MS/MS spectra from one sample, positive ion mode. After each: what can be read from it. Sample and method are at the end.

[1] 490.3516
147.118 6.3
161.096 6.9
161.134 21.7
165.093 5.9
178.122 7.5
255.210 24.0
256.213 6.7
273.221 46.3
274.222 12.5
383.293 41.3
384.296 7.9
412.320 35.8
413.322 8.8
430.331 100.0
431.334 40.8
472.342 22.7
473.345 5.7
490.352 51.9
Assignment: Likely formula C29H47NO5 ([M+H]+, ion C29H48NO5+). Retention 6.1 min.
Structure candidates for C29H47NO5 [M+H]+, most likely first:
  CC(=O)OC1CC(CO)CNC12OC1CC3C4CCC5CC(O)CCC5(C)C4CCC3(C)C1C2C (in silico) 0.15
  CC(=O)OC1CCC2(C)C(CCC3C2CCC2(C)C3CC3OC4(NCC(CO)CC4O)C(C)C32)C1 (in silico) 0.03
  none of these 0.82
Fragment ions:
  490.352 C29H48NO5+ precursor
  472.342 C29H46NO4+ (H2O lost)
  430.331 C27H44NO3+ (C2H4O2 lost)
  412.320 C27H42NO2+ (C2H6O3 lost)
  383.293 C26H39O2+
  273.221 C19H29O+
  255.210 C19H27+
  178.122 C11H16NO+
  165.093 C10H13O2+
  161.134 C12H17+
  161.096 C11H13O+
  147.118 C11H15+

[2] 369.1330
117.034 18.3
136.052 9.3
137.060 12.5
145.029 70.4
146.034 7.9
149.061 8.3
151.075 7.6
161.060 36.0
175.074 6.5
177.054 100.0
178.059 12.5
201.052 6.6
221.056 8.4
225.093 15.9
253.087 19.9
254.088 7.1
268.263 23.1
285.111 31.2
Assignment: [M+H]+ of C21H20O6. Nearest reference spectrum curcumin, COc1cc(C=CC(=O)CC(=O)C=Cc2ccc(O)c(OC)c2)ccc1O; the fit is partial, so an isomer is as likely. The isomer COc1cc(C=CC(=O)C=C(O)C=Cc2ccc(O)c(OC)c2)ccc1O fits about as well. Retention 8.0 min.
Fragment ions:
  285.111 C17H17O4+ (C4H4O2 lost)
  253.087 C16H13O3+
  225.093 C15H13O2+
  177.054 C10H9O3+
  175.074 C11H11O2+
  161.060 C10H9O2+
  151.075 C9H11O2+
  149.061 C9H9O2+
  145.029 C9H5O2+
  137.060 C8H9O2+
  117.034 C8H5O+

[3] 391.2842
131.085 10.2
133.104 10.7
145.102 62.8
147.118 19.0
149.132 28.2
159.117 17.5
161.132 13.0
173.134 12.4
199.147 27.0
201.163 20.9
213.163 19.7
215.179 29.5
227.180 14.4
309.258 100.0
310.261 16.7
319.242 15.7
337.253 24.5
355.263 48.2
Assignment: Level 2: 12-Ketolithocholic acid | C24H38O4 | [M+H]+ | CC(CCC(=O)O)C1CCC2C3CCC4CC(O)CCC4(C)C3CC(=O)C12C. Retention 7.9 min.
Fragment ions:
  355.263 C24H35O2+ (2 H2O lost)
  337.253 C24H33O+ (3 H2O lost)
  319.242 C24H31+ (H8O4 lost)
  309.258 C23H33+ (CH6O4 lost)
  227.180 C17H23+
  215.179 C16H23+
  213.163 C16H21+
  201.163 C15H21+
  199.147 C15H19+
  173.134 C13H17+
  161.132 C12H17+
  159.117 C12H15+
  149.132 C11H17+
  147.118 C11H15+
  145.102 C11H13+
  131.085 C10H11+

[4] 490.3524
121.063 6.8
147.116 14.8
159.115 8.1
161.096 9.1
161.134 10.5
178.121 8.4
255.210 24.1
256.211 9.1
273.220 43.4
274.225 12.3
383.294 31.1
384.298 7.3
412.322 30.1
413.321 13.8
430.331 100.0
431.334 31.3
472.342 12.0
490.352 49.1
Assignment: Likely formula C29H47NO5 ([M+H]+, ion C29H48NO5+). Retention 6.8 min.
Structure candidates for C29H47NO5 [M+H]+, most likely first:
  CC(=O)OC1CC(CO)CNC12OC1CC3C4CCC5CC(O)CCC5(C)C4CCC3(C)C1C2C (in silico) 0.15
  CC(=O)OC1CCC2(C)C(CCC3C2CCC2(C)C3CC3OC4(NCC(CO)CC4O)C(C)C32)C1 (in silico) 0.03
  none of these 0.82
Fragment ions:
  490.352 C29H48NO5+ precursor
  472.342 C29H46NO4+ (H2O lost)
  430.331 C27H44NO3+ (C2H4O2 lost)
  412.322 C27H42NO2+ (C2H6O3 lost)
  383.294 C26H39O2+
  273.220 C19H29O+
  255.210 C19H27+
  161.134 C12H17+
  161.096 C11H13O+
  147.116 C11H15+
  121.063 C8H9O+

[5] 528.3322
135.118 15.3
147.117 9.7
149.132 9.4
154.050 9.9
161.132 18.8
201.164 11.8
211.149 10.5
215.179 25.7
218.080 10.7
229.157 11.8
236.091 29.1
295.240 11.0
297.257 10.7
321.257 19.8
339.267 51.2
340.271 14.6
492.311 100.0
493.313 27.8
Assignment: Likely formula C31H45NO6 ([M+H]+, ion C31H46NO6+). Class: Steroids and steroid derivatives. Retention 8.8 min.
Structure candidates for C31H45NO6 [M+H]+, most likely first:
  CC(CCC(=O)Nc1ccc(O)c(C(=O)O)c1)C1CCC2C3CCC4CC(O)CCC4(C)C3CC(O)C12C (in silico) 0.18
  CC(CCC(=O)Nc1ccc(O)c(C(=O)O)c1)C1CCC2C3C(O)CC4CC(O)CCC4(C)C3CCC12C 0.06
  none of these 0.76
Fragment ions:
  492.311 C31H42NO4+ (2 H2O lost)
  339.267 C24H35O+
  321.257 C24H33+
  297.257 C22H33+
  295.240 C22H31+
  236.091 C12H14NO4+
  229.157 C16H21O+
  218.080 C12H12NO3+
  215.179 C16H23+
  211.149 C16H19+
  201.164 C15H21+
  161.132 C12H17+
  154.050 C7H8NO3+
  149.132 C11H17+
  147.117 C11H15+
  135.118 C10H15+

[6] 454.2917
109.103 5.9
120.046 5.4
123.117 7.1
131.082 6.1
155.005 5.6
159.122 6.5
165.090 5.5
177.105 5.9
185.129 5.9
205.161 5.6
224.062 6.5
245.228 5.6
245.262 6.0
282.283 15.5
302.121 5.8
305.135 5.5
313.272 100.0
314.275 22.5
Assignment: Level 3: LPE 16:0 | C21H44NO7P | [M+H]+. Retention 9.1 min.
Fragment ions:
  313.272 C19H37O3+
  245.228 C18H29+
  205.161 C14H21O+
  165.090 C10H13O2+
  123.117 C9H15+
  120.046 C7H6NO+
  109.103 C8H13+

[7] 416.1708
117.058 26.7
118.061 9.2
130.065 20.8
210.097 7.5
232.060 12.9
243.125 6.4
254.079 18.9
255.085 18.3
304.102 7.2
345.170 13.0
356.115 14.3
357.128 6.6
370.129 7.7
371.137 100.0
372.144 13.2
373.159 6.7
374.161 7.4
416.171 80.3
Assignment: No annotation. Retention 6.1 min.

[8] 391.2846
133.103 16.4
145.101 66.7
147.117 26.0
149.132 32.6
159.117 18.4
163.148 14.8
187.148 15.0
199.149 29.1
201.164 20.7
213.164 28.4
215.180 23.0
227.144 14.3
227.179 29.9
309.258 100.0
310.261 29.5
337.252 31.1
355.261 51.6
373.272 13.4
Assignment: C24H38O4, seen as [M+H]+. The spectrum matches 12-Ketolithocholic acid, CC(CCC(=O)O)C1CCC2C3CCC4CC(O)CCC4(C)C3CC(=O)C12C (MSI level 2). Retention 7.9 min.
Fragment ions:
  373.272 C24H37O3+ (H2O lost)
  355.261 C24H35O2+ (2 H2O lost)
  337.252 C24H33O+ (3 H2O lost)
  309.258 C23H33+ (CH6O4 lost)
  227.179 C17H23+
  215.180 C16H23+
  213.164 C16H21+
  201.164 C15H21+
  199.149 C15H19+
  187.148 C14H19+
  163.148 C12H19+
  159.117 C12H15+
  149.132 C11H17+
  147.117 C11H15+
  145.101 C11H13+
  133.103 C10H13+

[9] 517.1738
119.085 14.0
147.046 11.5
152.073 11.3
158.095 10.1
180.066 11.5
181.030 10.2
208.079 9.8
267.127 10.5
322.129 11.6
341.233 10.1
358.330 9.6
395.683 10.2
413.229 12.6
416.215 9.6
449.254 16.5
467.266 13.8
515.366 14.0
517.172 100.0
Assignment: Not annotated. Retention 8.4 min.

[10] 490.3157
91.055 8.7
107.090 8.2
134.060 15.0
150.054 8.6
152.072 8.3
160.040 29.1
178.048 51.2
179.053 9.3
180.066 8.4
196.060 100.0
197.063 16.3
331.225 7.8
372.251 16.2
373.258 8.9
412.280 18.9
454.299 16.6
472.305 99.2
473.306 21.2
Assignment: Precursor ion composition C28H44NO6+; no structure assigned. Retention 7.8 min.
Fragment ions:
  472.305 C28H42NO5+ (H2O lost)
  454.299 C28H40NO4+ (2 H2O lost)
  373.258 C20H37O6+
  331.225 C21H31O3+
  196.060 C9H10NO4+
  180.066 C9H10NO3+
  178.048 C9H8NO3+
  160.040 C9H6NO2+
  152.072 C8H10NO2+
  150.054 C8H8NO2+
  134.060 C8H8NO+
  91.055 C7H7+

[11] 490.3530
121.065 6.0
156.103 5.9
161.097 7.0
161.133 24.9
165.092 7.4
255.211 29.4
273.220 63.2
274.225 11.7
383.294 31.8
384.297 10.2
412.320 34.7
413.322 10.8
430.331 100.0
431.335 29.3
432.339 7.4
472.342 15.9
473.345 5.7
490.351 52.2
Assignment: Ion formula C29H48NO5+; adduct and structure open. Retention 6.2 min.
Fragment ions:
  490.351 C29H48NO5+ precursor
  472.342 C29H46NO4+ (H2O lost)
  430.331 C27H44NO3+ (C2H4O2 lost)
  412.320 C27H42NO2+ (C2H6O3 lost)
  383.294 C26H39O2+
  273.220 C19H29O+
  255.211 C19H27+
  165.092 C10H13O2+
  161.133 C12H17+
  161.097 C11H13O+
  156.103 C8H14NO2+
  121.065 C8H9O+

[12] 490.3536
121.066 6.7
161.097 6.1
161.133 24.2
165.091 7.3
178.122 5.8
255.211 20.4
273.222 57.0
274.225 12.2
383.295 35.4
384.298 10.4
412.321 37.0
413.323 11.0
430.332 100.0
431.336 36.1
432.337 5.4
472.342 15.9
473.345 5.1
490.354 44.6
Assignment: Likely formula C29H47NO5 ([M+H]+, ion C29H48NO5+). Class: Steroids and steroid derivatives. Retention 6.2 min.
Structure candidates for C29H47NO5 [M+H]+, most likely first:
  CC(=O)OC1CC(CO)CNC12OC1CC3C4CCC5CC(O)CCC5(C)C4CCC3(C)C1C2C (in silico) 0.15
  CC(=O)OC1CCC2(C)C(CCC3C2CCC2(C)C3CC3OC4(NCC(CO)CC4O)C(C)C32)C1 (in silico) 0.03
  none of these 0.82
Fragment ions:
  490.354 C29H48NO5+ precursor
  472.342 C29H46NO4+ (H2O lost)
  430.332 C27H44NO3+ (C2H4O2 lost)
  412.321 C27H42NO2+ (C2H6O3 lost)
  383.295 C26H39O2+
  273.222 C19H29O+
  255.211 C19H27+
  178.122 C11H16NO+
  165.091 C10H13O2+
  161.133 C12H17+
  161.097 C11H13O+
  121.066 C8H9O+

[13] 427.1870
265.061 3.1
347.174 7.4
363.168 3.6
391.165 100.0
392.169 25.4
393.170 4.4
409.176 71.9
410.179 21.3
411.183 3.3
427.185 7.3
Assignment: Likely formula C23H26N2O6 ([M+H]+, ion C23H27N2O6+). Retention 6.3 min.
Fragment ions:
  427.185 C23H27N2O6+ precursor
  409.176 C23H25N2O5+ (H2O lost)
  391.165 C23H23N2O4+ (2 H2O lost)
  347.174 C22H23N2O2+ (CH4O4 lost)

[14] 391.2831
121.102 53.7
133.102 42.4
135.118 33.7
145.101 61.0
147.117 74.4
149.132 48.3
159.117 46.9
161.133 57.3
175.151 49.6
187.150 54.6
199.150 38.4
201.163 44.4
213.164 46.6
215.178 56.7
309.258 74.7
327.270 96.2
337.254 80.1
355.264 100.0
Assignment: Neutral formula C24H38O4 ([M+H]+); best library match 12-Ketolithocholic acid, SMILES C1CC2C(CC(=O)C3(C)C(C(C)CCC(=O)O)CCC23)C2(C)CCC(O)CC12. Retention 7.5 min.
Fragment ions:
  355.264 C24H35O2+ (2 H2O lost)
  337.254 C24H33O+ (3 H2O lost)
  327.270 C23H35O+ (CH2O2 + H2O lost)
  309.258 C23H33+ (CH6O4 lost)
  215.178 C16H23+
  213.164 C16H21+
  201.163 C15H21+
  199.150 C15H19+
  187.150 C14H19+
  161.133 C12H17+
  159.117 C12H15+
  149.132 C11H17+
  147.117 C11H15+
  145.101 C11H13+
  135.118 C10H15+
  133.102 C10H13+
  121.102 C9H13+

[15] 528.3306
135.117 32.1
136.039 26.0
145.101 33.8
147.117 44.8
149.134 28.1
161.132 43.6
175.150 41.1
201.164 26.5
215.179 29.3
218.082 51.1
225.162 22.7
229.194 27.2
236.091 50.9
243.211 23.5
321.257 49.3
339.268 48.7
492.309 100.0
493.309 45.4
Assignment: Likely formula C31H45NO6 ([M+H]+, ion C31H46NO6+). Class: Steroids and steroid derivatives. Retention 8.3 min.
Structure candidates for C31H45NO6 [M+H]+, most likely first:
  CC(CCC(=O)Nc1ccc(O)c(C(=O)O)c1)C1CCC2C3CCC4CC(O)CCC4(C)C3CC(O)C12C (in silico) 0.18
  CC(CCC(=O)Nc1ccc(O)c(C(=O)O)c1)C1CCC2C3C(O)CC4CC(O)CCC4(C)C3CCC12C 0.06
  none of these 0.76
Fragment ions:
  492.309 C31H42NO4+ (2 H2O lost)
  339.268 C24H35O+
  321.257 C24H33+
  243.211 C18H27+
  236.091 C12H14NO4+
  229.194 C17H25+
  225.162 C17H21+
  218.082 C12H12NO3+
  215.179 C16H23+
  201.164 C15H21+
  175.150 C13H19+
  161.132 C12H17+
  149.134 C11H17+
  147.117 C11H15+
  145.101 C11H13+
  136.039 C7H6NO2+
  135.117 C10H15+

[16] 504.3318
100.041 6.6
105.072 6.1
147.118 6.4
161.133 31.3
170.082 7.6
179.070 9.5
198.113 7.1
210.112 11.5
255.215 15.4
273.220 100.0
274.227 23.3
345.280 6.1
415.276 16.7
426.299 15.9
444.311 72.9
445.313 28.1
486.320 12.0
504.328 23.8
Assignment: Likely formula C29H45NO6 ([M+H]+, ion C29H46NO6+). Retention 6.4 min.
Structure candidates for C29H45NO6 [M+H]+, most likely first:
  CC(=O)OC1CC(C(=O)O)CNC12OC1CC3C4CCC5CC(O)CCC5(C)C4CCC3(C)C1C2C (in silico) 0.11
  none of these 0.89
Fragment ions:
  504.328 C29H46NO6+ precursor
  486.320 C29H44NO5+ (H2O lost)
  444.311 C27H42NO4+ (C2H4O2 lost)
  426.299 C27H40NO3+ (C2H6O3 lost)
  345.280 C23H37O2+
  273.220 C19H29O+
  210.112 C11H16NO3+
  198.113 C10H16NO3+
  179.070 C10H11O3+
  170.082 C8H12NO3+
  161.133 C12H17+
  147.118 C11H15+
  105.072 C8H9+
  100.041 C4H6NO2+

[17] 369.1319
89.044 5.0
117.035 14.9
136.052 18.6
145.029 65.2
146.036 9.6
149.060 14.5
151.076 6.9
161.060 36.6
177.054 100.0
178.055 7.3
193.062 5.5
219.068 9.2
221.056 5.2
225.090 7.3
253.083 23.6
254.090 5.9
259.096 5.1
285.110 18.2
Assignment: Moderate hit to curcumin, COc1cc(C=CC(=O)CC(=O)C=Cc2ccc(O)c(OC)c2)ccc1O; C21H20O6 as [M+H]+. The formula is firmer than the structure. The isomer COc1cc(C=CC(=O)C=C(O)C=Cc2ccc(O)c(OC)c2)ccc1O fits about as well. Retention 8.0 min.
Fragment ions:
  285.110 C17H17O4+ (C4H4O2 lost)
  259.096 C15H15O4+
  225.090 C15H13O2+
  219.068 C12H11O4+
  177.054 C10H9O3+
  161.060 C10H9O2+
  151.076 C9H11O2+
  149.060 C9H9O2+
  145.029 C9H5O2+
  117.035 C8H5O+

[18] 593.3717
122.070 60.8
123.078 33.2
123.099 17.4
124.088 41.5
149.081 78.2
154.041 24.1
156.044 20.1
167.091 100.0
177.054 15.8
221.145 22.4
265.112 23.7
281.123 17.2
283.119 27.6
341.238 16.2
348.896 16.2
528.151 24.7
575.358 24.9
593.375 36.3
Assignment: Formula C32H45FN8O2 ([M+H]+), rings plus double bonds: 14. No structure assigned. Retention 7.4 min.
Fragment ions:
  593.375 C32H46FN8O2+ precursor
  575.358 C32H44FN8O+ (H2O lost)
  283.119 C15H15N4O2+
  149.081 C7H9N4+
  122.070 C6H8N3+

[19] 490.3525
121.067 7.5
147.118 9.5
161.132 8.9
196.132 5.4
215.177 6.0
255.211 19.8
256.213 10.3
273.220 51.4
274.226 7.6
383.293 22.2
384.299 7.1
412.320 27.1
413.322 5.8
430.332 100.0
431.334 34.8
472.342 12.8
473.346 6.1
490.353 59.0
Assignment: Likely formula C29H47NO5 ([M+H]+, ion C29H48NO5+). Class: Steroids and steroid derivatives. Retention 6.7 min.
Structure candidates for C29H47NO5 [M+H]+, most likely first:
  CC(=O)OC1CC(CO)CNC12OC1CC3C4CCC5CC(O)CCC5(C)C4CCC3(C)C1C2C (in silico) 0.15
  CC(=O)OC1CCC2(C)C(CCC3C2CCC2(C)C3CC3OC4(NCC(CO)CC4O)C(C)C32)C1 (in silico) 0.03
  none of these 0.82
Fragment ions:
  490.353 C29H48NO5+ precursor
  472.342 C29H46NO4+ (H2O lost)
  430.332 C27H44NO3+ (C2H4O2 lost)
  412.320 C27H42NO2+ (C2H6O3 lost)
  383.293 C26H39O2+
  273.220 C19H29O+
  255.211 C19H27+
  196.132 C11H18NO2+
  161.132 C12H17+
  147.118 C11H15+
  121.067 C8H9O+

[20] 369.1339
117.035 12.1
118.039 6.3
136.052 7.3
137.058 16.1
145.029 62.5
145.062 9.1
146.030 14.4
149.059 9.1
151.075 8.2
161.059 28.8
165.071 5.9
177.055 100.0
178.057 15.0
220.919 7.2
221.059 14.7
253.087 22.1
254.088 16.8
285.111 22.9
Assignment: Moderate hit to curcumin, C(=CC(=O)CC(=O)C=Cc1ccc(O)c(OC)c1)c1ccc(O)c(OC)c1; C21H20O6 as [M+H]+. The formula is firmer than the structure. Alternative with the same formula: COc1cc(C=CC(=O)C=C(O)C=Cc2ccc(O)c(OC)c2)ccc1O. Retention 8.5 min.
Fragment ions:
  285.111 C17H17O4+ (C4H4O2 lost)
  253.087 C16H13O3+
  221.059 C15H9O2+
  177.055 C10H9O3+
  165.071 C13H9+
  161.059 C10H9O2+
  151.075 C9H11O2+
  149.059 C9H9O2+
  145.029 C9H5O2+
  117.035 C8H5O+

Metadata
Organism: Homo sapiens
Instrument: maXis
Study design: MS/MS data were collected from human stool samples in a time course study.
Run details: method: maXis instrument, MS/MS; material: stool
Study: Human Stool Study from Human Stool
